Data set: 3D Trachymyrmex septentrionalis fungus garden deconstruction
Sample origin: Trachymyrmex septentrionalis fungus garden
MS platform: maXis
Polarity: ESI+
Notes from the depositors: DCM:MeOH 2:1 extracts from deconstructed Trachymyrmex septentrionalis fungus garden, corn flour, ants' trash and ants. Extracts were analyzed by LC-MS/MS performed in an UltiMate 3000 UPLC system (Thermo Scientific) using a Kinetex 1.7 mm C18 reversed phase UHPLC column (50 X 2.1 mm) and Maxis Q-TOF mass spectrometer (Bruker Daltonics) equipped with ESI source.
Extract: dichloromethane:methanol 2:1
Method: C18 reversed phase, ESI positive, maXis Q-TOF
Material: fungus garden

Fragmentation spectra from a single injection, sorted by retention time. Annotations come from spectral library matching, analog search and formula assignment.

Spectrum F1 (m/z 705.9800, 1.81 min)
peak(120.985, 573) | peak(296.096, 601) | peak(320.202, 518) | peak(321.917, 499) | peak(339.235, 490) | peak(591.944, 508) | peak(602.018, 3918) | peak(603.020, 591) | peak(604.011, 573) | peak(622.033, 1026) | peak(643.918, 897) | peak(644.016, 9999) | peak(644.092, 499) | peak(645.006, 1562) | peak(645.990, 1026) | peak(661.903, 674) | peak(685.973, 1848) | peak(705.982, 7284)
Formula only (level 4): C19H22FNO20S2, [M+K]+.
Peaks:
  120.985 = C5H3FK+
  591.944 = C17H12FKNO17S+
  604.011 = C18H19FNO17S2+
  622.033 = C19H21KNO20+
  644.016 = C19H22FKO19S+•
  645.006 = C18H21FKNO19S+•
  645.990 = C18H20FKO20S+•
  685.973 = C19H21KNO20S2+
  705.982 = C19H22FKNO20S2+ (precursor)

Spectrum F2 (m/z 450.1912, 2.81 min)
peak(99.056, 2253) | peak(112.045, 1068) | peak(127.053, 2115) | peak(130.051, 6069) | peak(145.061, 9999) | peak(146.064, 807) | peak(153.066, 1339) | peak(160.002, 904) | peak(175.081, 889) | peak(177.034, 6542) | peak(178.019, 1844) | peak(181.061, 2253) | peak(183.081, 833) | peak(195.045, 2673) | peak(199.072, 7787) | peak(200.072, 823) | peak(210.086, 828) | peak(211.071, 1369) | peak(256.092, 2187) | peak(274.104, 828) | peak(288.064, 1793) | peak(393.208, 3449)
Ion C18H32N3O8S+, likely [M+H]+ of C18H31N3O8S; structure open. Estimated probability 0.96.
Peaks:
  99.056 = C4H7N2O+
  130.051 = C5H8NO3+
  145.061 = C5H9N2O3+
  153.066 = C7H9N2O2+
  178.019 = C5H8NO4S+
  181.061 = C8H9N2O3+
  199.072 = C8H11N2O4+
  211.071 = C9H11N2O4+
  274.104 = C10H16N3O6+
  288.064 = C10H14N3O5S+

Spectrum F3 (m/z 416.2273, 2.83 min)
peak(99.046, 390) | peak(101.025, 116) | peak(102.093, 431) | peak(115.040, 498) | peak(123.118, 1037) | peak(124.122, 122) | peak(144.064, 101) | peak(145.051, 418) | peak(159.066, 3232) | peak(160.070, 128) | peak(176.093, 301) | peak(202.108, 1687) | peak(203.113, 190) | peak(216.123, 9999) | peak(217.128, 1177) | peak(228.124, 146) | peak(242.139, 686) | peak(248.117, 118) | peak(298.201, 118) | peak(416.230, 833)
Ion C20H34NO8+, likely [M+H]+ of C20H33NO8; structure open. Estimated probability 0.98.
Structure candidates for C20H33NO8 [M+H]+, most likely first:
  COC(=O)CCC(=O)OCCN1C(C)(C)CC(OC(=O)CCC(=O)O)CC1(C)C (in silico): 17%
  other: 83%
Peaks:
  102.093 = C5H12NO+
  115.040 = C5H7O3+
  123.118 = C9H15+
  145.051 = C6H9O4+
  159.066 = C7H11O4+
  202.108 = C9H16NO4+
  216.123 = C10H18NO4+
  242.139 = C12H20NO4+
  416.230 = C20H34NO8+ (precursor)

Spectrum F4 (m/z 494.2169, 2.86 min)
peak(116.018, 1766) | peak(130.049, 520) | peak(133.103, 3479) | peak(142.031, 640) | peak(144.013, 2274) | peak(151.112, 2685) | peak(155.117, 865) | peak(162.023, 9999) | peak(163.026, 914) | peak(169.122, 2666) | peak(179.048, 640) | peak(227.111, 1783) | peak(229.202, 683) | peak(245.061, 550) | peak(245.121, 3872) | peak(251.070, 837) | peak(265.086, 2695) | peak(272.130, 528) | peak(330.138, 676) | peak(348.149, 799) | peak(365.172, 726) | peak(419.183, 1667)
Ion C20H36N3O9S+, likely [M+H]+ of C20H35N3O9S; structure open. Likely class: Carboxylic acids and derivatives. Estimated probability 0.91.
Structure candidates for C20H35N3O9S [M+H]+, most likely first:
  NC(CCC(=O)NC(CSC(CCCCCCCO)CC(=O)O)C(=O)NCC(=O)O)C(=O)O (in silico): 18%
  other: 82%
Peaks:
  151.112 = C10H15O+
  155.117 = C8H15N2O+
  162.023 = C5H8NO3S+
  169.122 = C10H17O2+
  227.111 = C12H19O2S+
  245.121 = C12H21O3S+
  272.130 = C8H22N3O5S+
  330.138 = C15H24NO5S+
  348.149 = C15H26NO6S+
  365.172 = C18H25N2O6+
  419.183 = C18H31N2O7S+

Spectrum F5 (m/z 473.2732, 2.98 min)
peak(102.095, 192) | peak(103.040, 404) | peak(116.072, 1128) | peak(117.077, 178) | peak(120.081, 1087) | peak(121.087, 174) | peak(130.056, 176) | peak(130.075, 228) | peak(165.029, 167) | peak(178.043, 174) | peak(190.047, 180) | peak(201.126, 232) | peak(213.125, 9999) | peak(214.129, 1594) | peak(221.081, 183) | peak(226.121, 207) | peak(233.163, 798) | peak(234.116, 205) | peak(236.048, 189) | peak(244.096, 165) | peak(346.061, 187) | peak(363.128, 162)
The ion is C25H37N4O5+. Likely class: Polypeptides. Estimated probability 0.98.
Peaks:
  103.040 = C4H7O3+
  120.081 = C8H10N+
  213.125 = C10H17N2O3+
  233.163 = C9H21N4O3+

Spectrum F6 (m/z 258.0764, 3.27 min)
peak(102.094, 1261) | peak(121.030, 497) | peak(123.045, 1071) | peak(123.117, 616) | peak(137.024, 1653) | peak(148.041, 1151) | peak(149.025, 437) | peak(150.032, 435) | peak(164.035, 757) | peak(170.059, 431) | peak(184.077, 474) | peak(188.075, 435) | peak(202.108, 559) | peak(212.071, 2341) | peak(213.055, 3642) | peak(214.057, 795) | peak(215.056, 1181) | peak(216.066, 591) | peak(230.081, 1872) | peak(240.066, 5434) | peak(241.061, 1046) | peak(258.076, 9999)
Ion C14H12NO4+, likely [M+H]+ of C14H11NO4; structure open. Estimated probability 0.98.
Structure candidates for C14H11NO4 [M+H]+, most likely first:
  Clitocybin A, O=C1c2cc(O)cc(O)c2CN1c1ccc(O)cc1: 15%
  other: 85%
Peaks:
  121.030 = C7H5O2+
  123.045 = C7H7O2+
  137.024 = C7H5O3+
  164.035 = C8H6NO3+
  184.077 = C12H10NO+
  212.071 = C13H10NO2+
  213.055 = C13H9O3+
  216.066 = C12H10NO3+
  230.081 = C13H12NO3+
  240.066 = C14H10NO3+
  258.076 = C14H12NO4+ (precursor)

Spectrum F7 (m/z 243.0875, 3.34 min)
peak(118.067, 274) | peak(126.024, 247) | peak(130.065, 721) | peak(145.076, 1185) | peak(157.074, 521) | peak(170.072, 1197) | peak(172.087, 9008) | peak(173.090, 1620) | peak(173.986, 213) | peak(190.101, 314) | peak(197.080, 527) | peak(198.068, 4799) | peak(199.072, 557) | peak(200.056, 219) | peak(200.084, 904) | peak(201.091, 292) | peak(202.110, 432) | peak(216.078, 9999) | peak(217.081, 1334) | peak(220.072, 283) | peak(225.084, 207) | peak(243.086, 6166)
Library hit: lumichrome; C12H10N4O2; [M+H]+; Cc1cc2nc3nc(O)nc(O)c3nc2cc1C. Regioisomers cannot be ruled out by MS2.
Peaks:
  130.065 = C9H8N+
  145.076 = C9H9N2+
  170.072 = C10H8N3+
  172.087 = C10H10N3+
  198.068 = C11H8N3O+
  200.084 = C11H10N3O+
  216.078 = C11H10N3O2+
  243.086 = C12H11N4O2+ (precursor)

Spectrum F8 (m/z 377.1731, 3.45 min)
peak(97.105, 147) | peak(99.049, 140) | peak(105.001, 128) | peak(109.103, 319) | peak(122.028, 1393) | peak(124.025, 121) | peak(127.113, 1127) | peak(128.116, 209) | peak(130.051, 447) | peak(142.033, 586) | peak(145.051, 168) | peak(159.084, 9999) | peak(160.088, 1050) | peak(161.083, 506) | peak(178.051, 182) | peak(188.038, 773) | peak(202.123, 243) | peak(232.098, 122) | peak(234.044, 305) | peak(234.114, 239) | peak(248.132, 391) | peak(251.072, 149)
Ion C16H29N2O6S+, likely [M+H]+ of C16H28N2O6S; structure open. Likely class: Carboxylic acids and derivatives. Estimated probability 0.97.
Structure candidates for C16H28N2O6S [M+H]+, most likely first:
  CCCCCC(=O)CCSCC(NC(=O)CCC(N)C(=O)O)C(=O)O (in silico): 19%
  other: 81%
Peaks:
  122.028 = C3H8NO2S+
  127.113 = C8H15O+
  130.051 = C5H8NO3+
  142.033 = C6H8NOS+
  159.084 = C8H15OS+
  188.038 = C7H10NO3S+

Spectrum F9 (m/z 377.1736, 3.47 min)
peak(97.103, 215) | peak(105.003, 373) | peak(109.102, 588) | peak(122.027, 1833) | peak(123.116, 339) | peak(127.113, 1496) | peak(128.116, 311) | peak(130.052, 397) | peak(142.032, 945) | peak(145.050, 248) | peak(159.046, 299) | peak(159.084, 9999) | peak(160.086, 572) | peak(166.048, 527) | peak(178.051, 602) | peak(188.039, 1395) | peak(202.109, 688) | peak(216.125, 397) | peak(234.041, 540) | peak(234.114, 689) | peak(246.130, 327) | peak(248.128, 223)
Ion C16H29N2O6S+, likely [M+H]+ of C16H28N2O6S; structure open. Estimated probability 0.95.
Structure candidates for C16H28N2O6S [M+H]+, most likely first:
  CCCCCC(=O)CCSCC(NC(=O)CCC(N)C(=O)O)C(=O)O (in silico): 19%
  other: 81%
Peaks:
  109.102 = C8H13+
  122.027 = C3H8NO2S+
  127.113 = C8H15O+
  142.032 = C6H8NOS+
  159.084 = C8H15OS+
  178.051 = C9H8NO3+
  188.039 = C7H10NO3S+
  202.109 = C9H16NO4+
  234.114 = C13H16NO3+

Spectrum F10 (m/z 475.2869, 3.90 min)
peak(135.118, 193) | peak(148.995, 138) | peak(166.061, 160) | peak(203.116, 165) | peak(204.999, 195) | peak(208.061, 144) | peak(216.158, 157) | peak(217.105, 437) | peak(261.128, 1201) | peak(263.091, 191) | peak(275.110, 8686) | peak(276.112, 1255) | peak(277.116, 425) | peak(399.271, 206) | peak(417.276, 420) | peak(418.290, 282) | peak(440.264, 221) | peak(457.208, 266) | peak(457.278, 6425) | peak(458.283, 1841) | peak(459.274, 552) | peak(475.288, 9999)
Unknown.

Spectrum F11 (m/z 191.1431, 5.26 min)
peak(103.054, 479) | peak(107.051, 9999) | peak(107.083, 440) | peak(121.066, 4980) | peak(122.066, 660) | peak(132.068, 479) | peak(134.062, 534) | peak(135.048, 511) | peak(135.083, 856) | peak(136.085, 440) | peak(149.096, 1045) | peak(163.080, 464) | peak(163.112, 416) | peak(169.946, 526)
The ion is C13H19O+. Estimated probability 1.00.
Peaks:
  103.054 = C8H7+
  107.051 = C7H7O+
  121.066 = C8H9O+
  149.096 = C10H13O+
  163.112 = C11H15O+

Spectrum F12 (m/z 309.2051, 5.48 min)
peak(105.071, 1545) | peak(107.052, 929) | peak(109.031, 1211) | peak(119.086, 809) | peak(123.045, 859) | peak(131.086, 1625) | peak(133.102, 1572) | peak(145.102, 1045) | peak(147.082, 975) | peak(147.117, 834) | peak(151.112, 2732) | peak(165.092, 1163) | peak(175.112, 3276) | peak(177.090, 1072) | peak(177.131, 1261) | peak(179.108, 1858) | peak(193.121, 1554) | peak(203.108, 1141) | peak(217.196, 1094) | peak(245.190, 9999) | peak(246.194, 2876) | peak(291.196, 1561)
The ion is C18H29O4+. Estimated probability 1.00.
Peaks:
  105.071 = C8H9+
  119.086 = C9H11+
  123.045 = C7H7O2+
  131.086 = C10H11+
  133.102 = C10H13+
  145.102 = C11H13+
  147.082 = C10H11O+
  147.117 = C11H15+
  151.112 = C10H15O+
  165.092 = C10H13O2+
  175.112 = C12H15O+
  179.108 = C11H15O2+
  217.196 = C16H25+
  245.190 = C17H25O+
  291.196 = C18H27O3+

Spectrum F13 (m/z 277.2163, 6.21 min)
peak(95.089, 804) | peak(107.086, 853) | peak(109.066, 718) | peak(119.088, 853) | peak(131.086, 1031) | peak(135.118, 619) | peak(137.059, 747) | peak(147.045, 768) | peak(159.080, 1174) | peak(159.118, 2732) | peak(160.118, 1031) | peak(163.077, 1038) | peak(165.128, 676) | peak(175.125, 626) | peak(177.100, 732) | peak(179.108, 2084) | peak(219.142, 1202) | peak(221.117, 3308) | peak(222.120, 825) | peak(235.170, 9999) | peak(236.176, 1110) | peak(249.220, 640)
The ion is C18H29O2+. Estimated probability 0.98.
Structure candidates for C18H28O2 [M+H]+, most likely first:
  Bolandiol, CC12CCC3C4CCC(O)C=C4CCC3C1CCC2O: 7%
  19-Nor-5-androstenediol, CC12CCC3C4CCC(O)CC4=CCC3C1CCC2O: 4%
  CC(C)C=C1CCC2(C1)C(=O)C=C(OC(C)C)CC2C: 4%
  other: 85%
Peaks:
  107.086 = C8H11+
  109.066 = C7H9O+
  131.086 = C10H11+
  135.118 = C10H15+
  137.059 = C8H9O2+
  159.118 = C12H15+
  165.128 = C11H17O+
  179.108 = C11H15O2+
  235.170 = C15H23O2+

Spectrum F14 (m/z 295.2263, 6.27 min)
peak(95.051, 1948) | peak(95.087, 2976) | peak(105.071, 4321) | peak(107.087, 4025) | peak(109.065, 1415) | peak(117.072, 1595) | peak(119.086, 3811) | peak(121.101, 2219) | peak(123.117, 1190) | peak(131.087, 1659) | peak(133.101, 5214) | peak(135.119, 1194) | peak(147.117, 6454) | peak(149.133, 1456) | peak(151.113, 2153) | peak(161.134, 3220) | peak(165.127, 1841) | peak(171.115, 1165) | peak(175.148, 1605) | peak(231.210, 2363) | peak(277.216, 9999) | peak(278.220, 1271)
Ion formula probably C18H31O3+. Estimated probability 0.80.
Peaks:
  95.087 = C7H11+
  105.071 = C8H9+
  107.087 = C8H11+
  109.065 = C7H9O+
  119.086 = C9H11+
  121.101 = C9H13+
  123.117 = C9H15+
  133.101 = C10H13+
  147.117 = C11H15+
  149.133 = C11H17+
  151.113 = C10H15O+
  161.134 = C12H17+
  165.127 = C11H17O+
  175.148 = C13H19+
  277.216 = C18H29O2+

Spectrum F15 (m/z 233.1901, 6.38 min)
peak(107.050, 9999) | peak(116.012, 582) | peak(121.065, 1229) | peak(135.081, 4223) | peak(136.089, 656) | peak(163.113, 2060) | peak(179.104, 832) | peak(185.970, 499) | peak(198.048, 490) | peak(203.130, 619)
The ion is C16H25O+. Estimated probability 1.00.
Peaks:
  107.050 = C7H7O+
  121.065 = C8H9O+
  135.081 = C9H11O+
  163.113 = C11H15O+

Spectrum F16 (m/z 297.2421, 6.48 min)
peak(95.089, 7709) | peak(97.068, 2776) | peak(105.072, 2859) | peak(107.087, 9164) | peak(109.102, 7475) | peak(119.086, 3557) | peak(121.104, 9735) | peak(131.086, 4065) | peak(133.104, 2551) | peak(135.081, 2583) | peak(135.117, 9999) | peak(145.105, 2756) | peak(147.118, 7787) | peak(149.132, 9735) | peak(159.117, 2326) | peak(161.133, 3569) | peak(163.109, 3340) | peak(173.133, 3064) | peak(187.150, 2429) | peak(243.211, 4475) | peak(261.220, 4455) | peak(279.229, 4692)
The ion is C18H33O3+. Estimated probability 1.00.
Peaks:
  107.087 = C8H11+
  109.102 = C8H13+
  119.086 = C9H11+
  131.086 = C10H11+
  135.081 = C9H11O+
  135.117 = C10H15+
  147.118 = C11H15+
  149.132 = C11H17+
  159.117 = C12H15+
  161.133 = C12H17+
  243.211 = C18H27+
  261.220 = C18H29O+

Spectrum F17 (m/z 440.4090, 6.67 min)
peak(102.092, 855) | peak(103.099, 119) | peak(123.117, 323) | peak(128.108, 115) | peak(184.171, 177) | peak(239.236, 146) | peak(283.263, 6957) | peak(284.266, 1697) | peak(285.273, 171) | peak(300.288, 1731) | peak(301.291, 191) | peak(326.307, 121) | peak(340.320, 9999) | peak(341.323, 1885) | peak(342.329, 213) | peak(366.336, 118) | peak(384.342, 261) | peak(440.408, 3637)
Ion C27H54NO3+, likely [M+H]+ of C27H53NO3; structure open. Estimated probability 0.93.
Structure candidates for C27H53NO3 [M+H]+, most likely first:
  CCCCCCCCCCCCCCCC(=O)OCCN1C(C)(C)CC(O)CC1(C)C (in silico): 20%
  other: 80%
Peaks:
  102.092 = C5H12NO+
  283.263 = C18H35O2+
  340.320 = C21H42NO2+
  440.408 = C27H54NO3+ (precursor)

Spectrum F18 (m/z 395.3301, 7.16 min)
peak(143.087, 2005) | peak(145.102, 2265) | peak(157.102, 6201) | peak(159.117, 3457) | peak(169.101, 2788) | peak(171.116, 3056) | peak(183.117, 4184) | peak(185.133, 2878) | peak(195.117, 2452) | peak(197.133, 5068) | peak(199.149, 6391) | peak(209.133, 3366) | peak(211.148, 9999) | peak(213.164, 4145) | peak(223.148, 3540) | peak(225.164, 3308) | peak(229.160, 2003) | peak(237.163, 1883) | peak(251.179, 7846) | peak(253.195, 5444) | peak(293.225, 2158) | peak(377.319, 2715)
The ion is C28H43O+. Likely class: Steroids and steroid derivatives. Estimated probability 1.00.
Peaks:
  143.087 = C11H11+
  145.102 = C11H13+
  157.102 = C12H13+
  159.117 = C12H15+
  169.101 = C13H13+
  183.117 = C14H15+
  185.133 = C14H17+
  195.117 = C15H15+
  197.133 = C15H17+
  199.149 = C15H19+
  209.133 = C16H17+
  211.148 = C16H19+
  213.164 = C16H21+
  223.148 = C17H19+
  225.164 = C17H21+
  229.160 = C16H21O+
  237.163 = C18H21+
  251.179 = C19H23+
  253.195 = C19H25+
  377.319 = C28H41+

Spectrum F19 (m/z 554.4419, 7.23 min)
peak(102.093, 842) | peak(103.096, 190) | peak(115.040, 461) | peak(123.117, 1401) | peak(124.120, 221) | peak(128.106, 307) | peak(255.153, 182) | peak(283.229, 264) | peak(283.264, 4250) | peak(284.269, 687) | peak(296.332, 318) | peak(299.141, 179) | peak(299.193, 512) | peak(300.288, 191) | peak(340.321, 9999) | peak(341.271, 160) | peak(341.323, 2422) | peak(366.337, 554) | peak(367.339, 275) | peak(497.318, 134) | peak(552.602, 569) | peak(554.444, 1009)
The ion is C32H60NO6+. Estimated probability 0.96.
Peaks:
  115.040 = C5H7O3+
  123.117 = C9H15+
  283.264 = C18H35O2+
  340.321 = C21H42NO2+
  366.337 = C23H44NO2+
  554.444 = C32H60NO6+ (precursor)

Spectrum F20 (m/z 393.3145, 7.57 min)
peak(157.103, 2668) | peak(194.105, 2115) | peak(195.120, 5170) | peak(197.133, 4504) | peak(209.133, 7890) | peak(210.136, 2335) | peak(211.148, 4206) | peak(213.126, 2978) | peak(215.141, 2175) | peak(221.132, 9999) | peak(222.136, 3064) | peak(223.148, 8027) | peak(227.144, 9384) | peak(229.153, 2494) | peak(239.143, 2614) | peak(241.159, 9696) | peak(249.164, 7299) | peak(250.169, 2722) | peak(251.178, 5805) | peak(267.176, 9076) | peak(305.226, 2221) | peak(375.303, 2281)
Ion formula probably C28H41O+. Estimated probability 0.80.
Peaks:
  197.133 = C15H17+
  209.133 = C16H17+
  211.148 = C16H19+
  221.132 = C17H17+
  223.148 = C17H19+
  227.144 = C16H19O+
  239.143 = C17H19O+
  241.159 = C17H21O+
  249.164 = C19H21+
  267.176 = C19H23O+
  305.226 = C23H29+

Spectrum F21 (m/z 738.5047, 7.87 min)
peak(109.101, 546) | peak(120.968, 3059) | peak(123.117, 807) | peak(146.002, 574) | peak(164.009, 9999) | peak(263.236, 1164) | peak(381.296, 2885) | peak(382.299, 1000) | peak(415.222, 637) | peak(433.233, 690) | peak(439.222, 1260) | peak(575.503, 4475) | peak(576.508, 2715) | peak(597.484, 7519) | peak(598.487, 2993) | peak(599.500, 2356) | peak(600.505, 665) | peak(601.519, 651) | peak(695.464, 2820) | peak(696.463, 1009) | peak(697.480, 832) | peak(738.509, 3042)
Ion C39H74NNaO8P+, likely [M+Na]+ of C39H74NO8P; structure open. Estimated probability 0.96.
Peaks:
  109.101 = C8H13+
  120.968 = C2H2O4P+
  123.117 = C9H15+
  164.009 = C2H8NNaO4P+
  415.222 = C19H37NaO6P+
  433.233 = C19H39NaO7P+
  439.222 = C21H37NaO6P+
  597.484 = C37H66NaO4+
  599.500 = C37H68NaO4+
  601.519 = C37H70NaO4+
  695.464 = C37H69NaO8P+
  696.463 = C36H68NNaO8P+
  738.509 = C39H74NNaO8P+ (precursor)

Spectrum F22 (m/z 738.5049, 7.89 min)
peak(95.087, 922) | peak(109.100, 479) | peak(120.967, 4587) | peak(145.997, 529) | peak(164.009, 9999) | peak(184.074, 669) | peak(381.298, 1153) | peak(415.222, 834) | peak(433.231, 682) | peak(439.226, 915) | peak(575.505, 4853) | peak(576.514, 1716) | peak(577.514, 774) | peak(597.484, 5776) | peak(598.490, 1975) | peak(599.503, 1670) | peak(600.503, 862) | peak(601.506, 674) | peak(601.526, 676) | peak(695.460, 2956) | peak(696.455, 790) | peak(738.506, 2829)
The ion is C39H74NNaO8P+. Estimated probability 0.98.
Peaks:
  164.009 = C2H8NNaO4P+
  381.298 = C21H42NaO4+
  433.231 = C19H39NaO7P+
  439.226 = C21H37NaO6P+
  597.484 = C37H66NaO4+
  599.503 = C37H68NaO4+
  600.503 = C38H66NO4+
  695.460 = C37H69NaO8P+
  696.455 = C36H68NNaO8P+
  738.506 = C39H74NNaO8P+ (precursor)

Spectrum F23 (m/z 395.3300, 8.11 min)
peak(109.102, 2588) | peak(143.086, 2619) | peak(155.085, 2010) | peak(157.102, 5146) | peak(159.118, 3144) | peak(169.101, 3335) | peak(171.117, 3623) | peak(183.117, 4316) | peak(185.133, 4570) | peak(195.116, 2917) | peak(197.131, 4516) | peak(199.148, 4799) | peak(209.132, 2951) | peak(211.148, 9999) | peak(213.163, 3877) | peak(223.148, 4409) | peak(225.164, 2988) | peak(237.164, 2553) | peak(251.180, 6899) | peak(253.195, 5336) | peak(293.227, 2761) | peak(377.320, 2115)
The ion is C28H43O+. Estimated probability 1.00.
Structure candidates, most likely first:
  Cerevisterol, CC(C)C(C)C=CC(C)C1CCC2C3=CC(O)C4(O)CC(O)CCC4(C)C3CCC21C as [M+H-2H2O]+: 21%
  ergosta-5,7,22,24(28)-tetraen-3beta-ol, C=C(C=CC(C)C1CCC2C3=CC=C4CC(O)CCC4(C)C3CCC21C)C(C)C as [M+H]+: 14%
  2beta,3beta,12alpha-trihydroxyergosta-7,22-diene, CC(C)C(C)C=CC(C)C1CCC2C3=CCC4CC(O)C(O)CC4(C)C3CC(O)C21C as [M+H-2H2O]+: 6%
  other: 59%
Peaks:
  109.102 = C8H13+
  143.086 = C11H11+
  155.085 = C12H11+
  157.102 = C12H13+
  159.118 = C12H15+
  169.101 = C13H13+
  171.117 = C13H15+
  183.117 = C14H15+
  185.133 = C14H17+
  199.148 = C15H19+
  209.132 = C16H17+
  211.148 = C16H19+
  213.163 = C16H21+
  223.148 = C17H19+
  225.164 = C17H21+
  237.164 = C18H21+
  251.180 = C19H23+
  253.195 = C19H25+
  293.227 = C22H29+
  377.320 = C28H41+

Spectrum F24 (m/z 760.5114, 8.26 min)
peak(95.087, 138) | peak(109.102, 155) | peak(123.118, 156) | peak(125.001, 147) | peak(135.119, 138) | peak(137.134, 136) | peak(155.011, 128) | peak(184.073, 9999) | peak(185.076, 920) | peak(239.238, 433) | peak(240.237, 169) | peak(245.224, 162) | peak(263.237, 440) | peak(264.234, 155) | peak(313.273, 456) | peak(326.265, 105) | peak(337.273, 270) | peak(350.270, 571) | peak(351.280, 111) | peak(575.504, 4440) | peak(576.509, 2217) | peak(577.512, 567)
Fragments are those of a phosphatidylserine. Mass fits PS 34:2, C40H74NO10P, as [M+H]+. Only the total of carbons and double bonds is known.
Peaks:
  239.238 = C16H31O+
  263.237 = C18H31O+
  313.273 = C19H37O3+
  350.270 = C21H36NO3+
  575.504 = C37H67O4+

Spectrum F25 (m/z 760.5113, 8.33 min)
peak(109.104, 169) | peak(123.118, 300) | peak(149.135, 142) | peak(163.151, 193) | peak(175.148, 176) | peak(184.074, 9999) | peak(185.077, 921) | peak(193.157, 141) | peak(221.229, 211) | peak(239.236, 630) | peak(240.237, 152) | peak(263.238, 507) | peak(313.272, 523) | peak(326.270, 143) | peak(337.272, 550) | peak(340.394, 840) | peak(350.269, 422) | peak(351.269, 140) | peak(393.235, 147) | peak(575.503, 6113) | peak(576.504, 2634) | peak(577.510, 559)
phosphatidylserine; PS 34:2; C40H74NO10P; [M+H]+. Sum composition; the individual chains are not resolved.
Peaks:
  263.238 = C18H31O+
  340.394 = C23H50N+
  350.269 = C21H36NO3+
  575.503 = C37H67O4+
